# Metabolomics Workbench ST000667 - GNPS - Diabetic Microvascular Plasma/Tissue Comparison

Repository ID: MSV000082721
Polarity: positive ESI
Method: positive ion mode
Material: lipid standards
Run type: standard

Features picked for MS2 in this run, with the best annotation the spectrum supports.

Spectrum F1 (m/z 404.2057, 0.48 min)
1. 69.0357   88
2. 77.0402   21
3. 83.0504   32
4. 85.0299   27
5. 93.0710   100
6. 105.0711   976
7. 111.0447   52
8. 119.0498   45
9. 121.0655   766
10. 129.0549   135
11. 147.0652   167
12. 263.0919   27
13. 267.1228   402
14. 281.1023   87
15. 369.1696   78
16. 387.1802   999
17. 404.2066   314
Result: Ion C22H30NO6+, likely [M+NH4]+ of C22H26O6; structure open. Confidence 0.99.
Peak formulas, by exact mass: 111.0447 C6H7O2+ | 119.0498 C8H7O+ | 121.0655 C8H9O+ | 129.0549 C6H9O3+ | 147.0652 C6H11O4+ | 267.1228 C14H19O5+ | 281.1023 C14H17O6+ | 369.1696 C22H25O5+ (H2O + NH3 lost) | 387.1802 C22H27O6+ (NH3 lost) | 404.2066 C22H30NO6+ (precursor)
Candidates for C22H26O6 [M+NH4]+, with the chance of each: Cc1ccc(C2OC3COC(c4ccc(C)cc4)OC3C(C(O)CO)O2)cc1 0.47 | Cc1cccc(C2OC3COC(c4cccc(C)c4)OC3C(C(O)CO)O2)c1 0.06 | Cc1ccccc1C1OC2COC(c3ccccc3C)OC2C(C(O)CO)O1 0.05 | Cc1ccc(C2OCC(C3OC(c4ccc(C)cc4)OC3C(O)CO)O2)cc1 0.04 | none of these 0.38

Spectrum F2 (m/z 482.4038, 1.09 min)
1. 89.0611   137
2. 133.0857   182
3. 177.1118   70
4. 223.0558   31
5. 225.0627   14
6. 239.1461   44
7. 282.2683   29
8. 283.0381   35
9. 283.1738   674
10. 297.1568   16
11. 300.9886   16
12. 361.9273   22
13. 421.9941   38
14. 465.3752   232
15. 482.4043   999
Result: Ion C25H56NO7+, likely [M+NH4]+ of C25H52O7; structure open. Class: Organooxygen compounds. Confidence 0.93.
Peak formulas, by exact mass: 283.1738 C12H27O7+ | 465.3752 C25H53O7+ (NH3 lost) | 482.4043 C25H56NO7+ (precursor)
Candidates for C25H52O7 [M+NH4]+, with the chance of each: CCCCCCCCCCCCCOCCOCCOCCOCCOCCOCCO 0.20 | CCCCCCCCCCCC(C)OCCOCCOCCOCCOCCOCCO (in silico) 0.10 | none of these 0.70

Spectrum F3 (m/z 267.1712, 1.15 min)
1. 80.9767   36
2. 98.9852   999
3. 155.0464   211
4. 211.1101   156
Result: C12H27O4P, seen as [M+H]+; assigned to Tributyl phosphate, CCCCOP(=O)(OCCCC)OCCCC. Class: Organic phosphoric acids and derivatives. Confidence 0.92.
Peak formulas, by exact mass: 98.9852 H4O4P+ | 155.0464 C4H12O4P+ | 211.1101 C8H20O4P+ (C4H8 lost)
Candidates for C12H27O4P [M+H]+, with the chance of each: Tributyl phosphate, CCCCOP(=O)(OCCCC)OCCCC 0.92 | none of these 0.08

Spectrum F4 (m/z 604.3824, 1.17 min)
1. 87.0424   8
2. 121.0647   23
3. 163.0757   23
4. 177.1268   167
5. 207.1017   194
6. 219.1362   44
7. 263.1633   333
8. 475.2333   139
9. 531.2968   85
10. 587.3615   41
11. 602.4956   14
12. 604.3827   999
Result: Cc1cc(CCC(=O)OCCOCCOCCOC(=O)CCc2cc(C)c(O)c(C(C)(C)C)c2)cc(C(C)(C)C)c1O or a close isomer (C34H50O8, [M+NH4]+). Class: Benzene and substituted derivatives. Confidence 0.96.
Peak formulas, by exact mass: 121.0647 C8H9O+ | 163.0757 C10H11O2+ | 177.1268 C12H17O+ | 207.1017 C12H15O3+ | 263.1633 C16H23O3+ | 475.2333 C26H35O8+ | 531.2968 C30H43O8+ (C4H11N lost) | 604.3827 C34H54NO8+ (precursor)
Candidates for C34H50O8 [M+NH4]+, with the chance of each: Cc1cc(CCC(=O)OCCOCCOCCOC(=O)CCc2cc(C)c(O)c(C(C)(C)C)c2)cc(C(C)(C)C)c1O 0.40 | Cc1cc(O)c(C(C)(C)C)cc1CCC(=O)OCCOCCOCCOC(=O)CCc1cc(C(C)(C)C)c(O)cc1C 0.05 | none of these 0.55

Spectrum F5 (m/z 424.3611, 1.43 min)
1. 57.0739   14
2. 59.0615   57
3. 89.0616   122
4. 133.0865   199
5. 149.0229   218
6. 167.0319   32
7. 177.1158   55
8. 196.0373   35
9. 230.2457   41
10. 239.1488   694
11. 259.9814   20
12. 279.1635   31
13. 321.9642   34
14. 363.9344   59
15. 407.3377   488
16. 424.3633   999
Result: Laureth-5, CCCCCCCCCCCCOCCOCCOCCOCCOCCO or a close isomer (C22H46O6, [M+NH4]+). Class: Organooxygen compounds. Confidence 0.92.
Peak formulas, by exact mass: 239.1488 C10H23O6+ | 407.3377 C22H47O6+ (NH3 lost) | 424.3633 C22H50NO6+ (precursor)
Candidates for C22H46O6 [M+NH4]+, with the chance of each: Laureth-5, CCCCCCCCCCCCOCCOCCOCCOCCOCCO 0.47 | CCCCCCCCCCC(C)OCCOCCOCCOCCOCCO 0.04 | none of these 0.49

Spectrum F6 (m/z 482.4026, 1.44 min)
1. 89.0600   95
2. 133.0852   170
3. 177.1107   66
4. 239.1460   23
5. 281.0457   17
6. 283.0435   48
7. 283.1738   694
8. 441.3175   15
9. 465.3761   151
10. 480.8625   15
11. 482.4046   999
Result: Ion C25H56NO7+, likely [M+NH4]+ of C25H52O7; structure open. Class: Organooxygen compounds. Confidence 0.93.
Peak formulas, by exact mass: 283.1738 C12H27O7+ | 465.3761 C25H53O7+ (NH3 lost) | 482.4046 C25H56NO7+ (precursor)
Candidates for C25H52O7 [M+NH4]+, with the chance of each: CCCCCCCCCCCCCOCCOCCOCCOCCOCCOCCO 0.20 | CCCCCCCCCCCC(C)OCCOCCOCCOCCOCCOCCO (in silico) 0.10 | none of these 0.70

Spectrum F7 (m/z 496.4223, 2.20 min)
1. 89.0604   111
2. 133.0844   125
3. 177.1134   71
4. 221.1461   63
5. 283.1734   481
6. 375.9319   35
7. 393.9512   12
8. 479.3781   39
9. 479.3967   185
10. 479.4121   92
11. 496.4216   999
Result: Ion C26H58NO7+, likely [M+NH4]+ of C26H54O7; structure open. Class: Organooxygen compounds. Confidence 0.96.
Peak formulas, by exact mass: 283.1734 C12H27O7+ | 479.3967 C26H55O7+ (NH3 lost) | 496.4216 C26H58NO7+ (precursor)
Candidates for C26H54O7 [M+NH4]+, with the chance of each: 3,6,9,12,15,18-Hexaoxadotriacontan-1-ol, CCCCCCCCCCCCCCOCCOCCOCCOCCOCCOCCO 0.30 | CCCCCCCCCCCCC(C)OCCOCCOCCOCCOCCOCCO (in silico) 0.07 | none of these 0.63

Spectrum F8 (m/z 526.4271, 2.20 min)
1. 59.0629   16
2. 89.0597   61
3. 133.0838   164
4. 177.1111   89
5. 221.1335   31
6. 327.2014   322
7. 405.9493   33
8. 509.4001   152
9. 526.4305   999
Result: Ion C27H60NO8+, likely [M+NH4]+ of C27H56O8; structure open. Class: Organooxygen compounds. Confidence 0.91.
Peak formulas, by exact mass: 327.2014 C14H31O8+ | 526.4305 C27H60NO8+ (precursor)

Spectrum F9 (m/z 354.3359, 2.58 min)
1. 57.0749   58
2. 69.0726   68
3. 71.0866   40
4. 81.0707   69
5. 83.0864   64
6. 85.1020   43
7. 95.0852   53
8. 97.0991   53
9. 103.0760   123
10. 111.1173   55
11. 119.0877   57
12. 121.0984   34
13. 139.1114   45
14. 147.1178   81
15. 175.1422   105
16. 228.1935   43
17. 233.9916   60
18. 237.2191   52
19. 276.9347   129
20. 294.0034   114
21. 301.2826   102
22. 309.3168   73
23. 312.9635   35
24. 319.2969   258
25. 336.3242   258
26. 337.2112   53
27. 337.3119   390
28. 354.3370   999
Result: Composition C22H44NO2+; not identified further. Confidence 0.99.
Peak formulas, by exact mass: 71.0866 C5H11+ | 81.0707 C6H9+ | 83.0864 C6H11+ | 85.1020 C6H13+ | 95.0852 C7H11+ | 103.0760 C5H11O2+ | 111.1173 C8H15+ | 139.1114 C9H15O+ | 147.1178 C11H15+ | 309.3168 C21H41O+ (CH3NO lost) | 336.3242 C22H42NO+ (H2O lost) | 337.3119 C22H41O2+ (NH3 lost) | 354.3370 C22H44NO2+ (precursor)

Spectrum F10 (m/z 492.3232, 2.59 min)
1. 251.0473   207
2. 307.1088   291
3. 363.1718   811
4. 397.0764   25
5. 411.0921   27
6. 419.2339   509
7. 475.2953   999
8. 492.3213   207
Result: Ion C28H47NO4P+, likely [M+NH4]+ of C28H43O4P; structure open. Class: Organic phosphoric acids and derivatives. Confidence 0.94.
Peak formulas, by exact mass: 307.1088 C16H20O4P+ | 363.1718 C20H28O4P+ | 419.2339 C24H36O4P+ (C4H11N lost) | 475.2953 C28H44O4P+ (NH3 lost) | 492.3213 C28H47NO4P+ (precursor)
Candidates for C28H43O4P [M+NH4]+, with the chance of each: bis(2,4-ditert-butylphenyl) hydrogen phosphate, CC(C)(C)c1ccc(OP(=O)(O)Oc2ccc(C(C)(C)C)cc2C(C)(C)C)c(C(C)(C)C)c1 0.43 | none of these 0.57

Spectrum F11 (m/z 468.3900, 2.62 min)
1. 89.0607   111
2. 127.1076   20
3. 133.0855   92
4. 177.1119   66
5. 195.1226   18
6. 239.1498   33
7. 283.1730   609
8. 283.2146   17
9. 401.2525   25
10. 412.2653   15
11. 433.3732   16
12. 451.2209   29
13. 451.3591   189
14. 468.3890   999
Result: Ion C24H54NO7+, likely [M+NH4]+ of C24H50O7; structure open. Class: Organooxygen compounds. Confidence 0.97.
Peak formulas, by exact mass: 239.1498 C10H23O6+ | 283.1730 C12H27O7+ | 468.3890 C24H54NO7+ (precursor)
Candidates for C24H50O7 [M+NH4]+, with the chance of each: Hexaethylene glycol monododecyl ether, CCCCCCCCCCCCOCCOCCOCCOCCOCCOCCO 0.45 | CCCCCCCCCCC(C)OCCOCCOCCOCCOCCOCCO (in silico) 0.04 | CCCCCCCC(CCCC)OCCOCCOCCOCCOCCOCCO 0.03 | none of these 0.48

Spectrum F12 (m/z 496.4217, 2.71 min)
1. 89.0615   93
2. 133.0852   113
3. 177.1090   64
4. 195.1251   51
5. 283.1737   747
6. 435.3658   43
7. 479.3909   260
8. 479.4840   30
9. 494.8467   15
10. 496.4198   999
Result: Ion C26H58NO7+, likely [M+NH4]+ of C26H54O7; structure open. Class: Organooxygen compounds. Confidence 0.98.
Peak formulas, by exact mass: 283.1737 C12H27O7+ | 435.3658 C24H51O6+ (C2H7NO lost) | 479.3909 C26H55O7+ (NH3 lost) | 496.4198 C26H58NO7+ (precursor)
Candidates for C26H54O7 [M+NH4]+, with the chance of each: 3,6,9,12,15,18-Hexaoxadotriacontan-1-ol, CCCCCCCCCCCCCCOCCOCCOCCOCCOCCOCCO 0.30 | CCCCCCCCCCCCC(C)OCCOCCOCCOCCOCCOCCO (in silico) 0.07 | none of these 0.63

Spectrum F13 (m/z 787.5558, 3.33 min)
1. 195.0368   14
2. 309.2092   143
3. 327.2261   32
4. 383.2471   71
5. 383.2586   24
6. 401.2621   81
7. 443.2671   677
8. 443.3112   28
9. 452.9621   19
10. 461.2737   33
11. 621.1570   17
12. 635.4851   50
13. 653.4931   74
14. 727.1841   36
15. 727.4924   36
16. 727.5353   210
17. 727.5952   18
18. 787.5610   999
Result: No annotation.

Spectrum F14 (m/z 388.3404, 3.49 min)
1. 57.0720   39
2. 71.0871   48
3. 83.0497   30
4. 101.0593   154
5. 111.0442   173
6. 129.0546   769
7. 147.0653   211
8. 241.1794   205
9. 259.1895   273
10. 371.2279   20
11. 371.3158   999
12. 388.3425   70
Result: Composition C22H46NO4+; not identified further. Class: Fatty Acyls. Confidence 1.00.
Peak formulas, by exact mass: 101.0593 C5H9O2+ | 111.0442 C6H7O2+ | 129.0546 C6H9O3+ | 147.0653 C6H11O4+ | 259.1895 C14H27O4+ | 371.3158 C22H43O4+ (NH3 lost) | 388.3425 C22H46NO4+ (precursor)

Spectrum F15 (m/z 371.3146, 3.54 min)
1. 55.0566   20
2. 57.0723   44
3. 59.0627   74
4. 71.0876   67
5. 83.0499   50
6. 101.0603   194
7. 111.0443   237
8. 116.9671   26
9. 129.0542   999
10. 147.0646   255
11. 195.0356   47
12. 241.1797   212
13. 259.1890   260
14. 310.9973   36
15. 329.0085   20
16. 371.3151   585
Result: Composition C22H43O4+; not identified further. Class: Fatty Acyls. Confidence 1.00.
Peak formulas, by exact mass: 83.0499 C5H7O+ | 101.0603 C5H9O2+ | 111.0443 C6H7O2+ | 129.0542 C6H9O3+ | 147.0646 C6H11O4+ | 241.1797 C14H25O3+ | 259.1890 C14H27O4+ | 371.3151 C22H43O4+ (precursor)

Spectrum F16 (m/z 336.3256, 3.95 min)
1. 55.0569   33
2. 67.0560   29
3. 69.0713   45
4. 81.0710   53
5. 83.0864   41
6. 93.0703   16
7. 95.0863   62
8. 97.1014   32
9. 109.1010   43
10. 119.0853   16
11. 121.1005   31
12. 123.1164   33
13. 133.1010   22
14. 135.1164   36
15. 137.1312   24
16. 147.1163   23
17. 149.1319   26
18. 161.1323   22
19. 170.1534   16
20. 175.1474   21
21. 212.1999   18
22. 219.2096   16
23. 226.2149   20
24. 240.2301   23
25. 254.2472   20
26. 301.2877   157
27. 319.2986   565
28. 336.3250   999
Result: Composition C22H42NO+; not identified further. Confidence 0.99.
Peak formulas, by exact mass: 83.0864 C6H11+ | 95.0863 C7H11+ | 97.1014 C7H13+ | 109.1010 C8H13+ | 121.1005 C9H13+ | 123.1164 C9H15+ | 135.1164 C10H15+ | 147.1163 C11H15+ | 149.1319 C11H17+ | 301.2877 C22H37+ (H2O + NH3 lost) | 319.2986 C22H39O+ (NH3 lost) | 336.3250 C22H42NO+ (precursor)

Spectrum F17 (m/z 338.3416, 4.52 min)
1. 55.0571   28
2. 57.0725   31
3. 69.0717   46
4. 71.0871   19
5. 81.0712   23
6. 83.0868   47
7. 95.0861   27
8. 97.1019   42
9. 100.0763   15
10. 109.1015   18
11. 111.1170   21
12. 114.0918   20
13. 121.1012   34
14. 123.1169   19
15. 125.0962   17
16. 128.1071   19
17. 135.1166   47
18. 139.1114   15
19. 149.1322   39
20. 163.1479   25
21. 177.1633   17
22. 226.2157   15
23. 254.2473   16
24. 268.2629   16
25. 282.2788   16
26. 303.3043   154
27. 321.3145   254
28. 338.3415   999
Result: Composition C22H44NO+; not identified further. Class: Fatty Acyls. Confidence 1.00.
Peak formulas, by exact mass: 95.0861 C7H11+ | 97.1019 C7H13+ | 100.0763 C5H10NO+ | 109.1015 C8H13+ | 111.1170 C8H15+ | 114.0918 C6H12NO+ | 121.1012 C9H13+ | 123.1169 C9H15+ | 125.0962 C8H13O+ | 128.1071 C7H14NO+ | 135.1166 C10H15+ | 139.1114 C9H15O+ | 149.1322 C11H17+ | 163.1479 C12H19+ | 177.1633 C13H21+ | 226.2157 C14H28NO+ | 254.2473 C16H32NO+ (C6H12 lost) | 268.2629 C17H34NO+ (C5H10 lost) | 282.2788 C18H36NO+ (C4H8 lost) | 303.3043 C22H39+ (H2O + NH3 lost) | 321.3145 C22H41O+ (NH3 lost) | 338.3415 C22H44NO+ (precursor)

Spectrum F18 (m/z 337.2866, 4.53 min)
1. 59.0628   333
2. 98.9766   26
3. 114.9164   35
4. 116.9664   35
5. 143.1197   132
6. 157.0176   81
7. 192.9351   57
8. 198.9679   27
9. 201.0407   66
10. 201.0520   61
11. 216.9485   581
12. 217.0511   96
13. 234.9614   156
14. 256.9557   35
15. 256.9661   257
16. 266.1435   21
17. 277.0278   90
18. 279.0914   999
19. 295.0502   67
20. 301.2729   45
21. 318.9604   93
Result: Not annotated.

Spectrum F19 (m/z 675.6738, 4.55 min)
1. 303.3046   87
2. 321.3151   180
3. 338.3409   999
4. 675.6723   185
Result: Composition C44H87N2O2+; not identified further. Class: Fatty Acyls. Confidence 0.98.
Peak formulas, by exact mass: 303.3046 C22H39+ | 321.3151 C22H41O+ | 338.3409 C22H44NO+ | 675.6723 C44H87N2O2+ (precursor)

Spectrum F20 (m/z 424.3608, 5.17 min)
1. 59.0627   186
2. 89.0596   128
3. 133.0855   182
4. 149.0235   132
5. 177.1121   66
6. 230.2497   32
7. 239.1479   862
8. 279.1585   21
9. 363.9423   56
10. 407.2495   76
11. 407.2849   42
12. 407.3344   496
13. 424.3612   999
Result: Laureth-5, CCCCCCCCCCCCOCCOCCOCCOCCOCCO or a close isomer (C22H46O6, [M+NH4]+). Class: Organooxygen compounds. Confidence 0.92.
Peak formulas, by exact mass: 239.1479 C10H23O6+ | 407.3344 C22H47O6+ (NH3 lost) | 424.3612 C22H50NO6+ (precursor)
Candidates for C22H46O6 [M+NH4]+, with the chance of each: Laureth-5, CCCCCCCCCCCCOCCOCCOCCOCCOCCO 0.38 | CCCCCCCCCCC(C)OCCOCCOCCOCCOCCO 0.04 | none of these 0.58

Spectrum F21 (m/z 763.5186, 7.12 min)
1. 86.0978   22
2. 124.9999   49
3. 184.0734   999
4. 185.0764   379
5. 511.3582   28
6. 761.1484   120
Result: Unassigned.

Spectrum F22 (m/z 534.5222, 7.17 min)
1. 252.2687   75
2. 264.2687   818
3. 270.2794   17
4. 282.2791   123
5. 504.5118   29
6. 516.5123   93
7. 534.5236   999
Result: Composition C35H68NO2+; not identified further. Class: Sphingolipids. Confidence 1.00.
Peak formulas, by exact mass: 252.2687 C17H34N+ | 264.2687 C18H34N+ | 282.2791 C18H36NO+ | 516.5123 C35H66NO+ (H2O lost) | 534.5236 C35H68NO2+ (precursor)
